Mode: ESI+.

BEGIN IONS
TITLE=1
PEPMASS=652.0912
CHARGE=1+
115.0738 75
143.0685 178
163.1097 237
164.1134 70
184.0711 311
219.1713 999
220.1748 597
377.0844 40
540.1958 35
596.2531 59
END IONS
Formula only (level 4): C23H23BrFN9O8, [M+H]+. tR 1218 s.
Assigned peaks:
184.0711 = C7H10N3O3+

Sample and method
Species: Homo sapiens
MS platform: LTQ Orbitrap Velos
Study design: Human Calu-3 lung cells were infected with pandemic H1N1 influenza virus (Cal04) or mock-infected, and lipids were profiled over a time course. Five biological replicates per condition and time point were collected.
Run details: method: lipidomics LC-MS/MS, positive mode, C18 column, LTQ Orbitrap Velos; strain: Calu-3; material: cultured lung cells, lipid extract; treatment: mock infection; extract: MPLEx chloroform/methanol, organic phase (lipids); time: 24 h
Title: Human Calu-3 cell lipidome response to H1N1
Keywords: omics, lipidomics, H7N9
Repository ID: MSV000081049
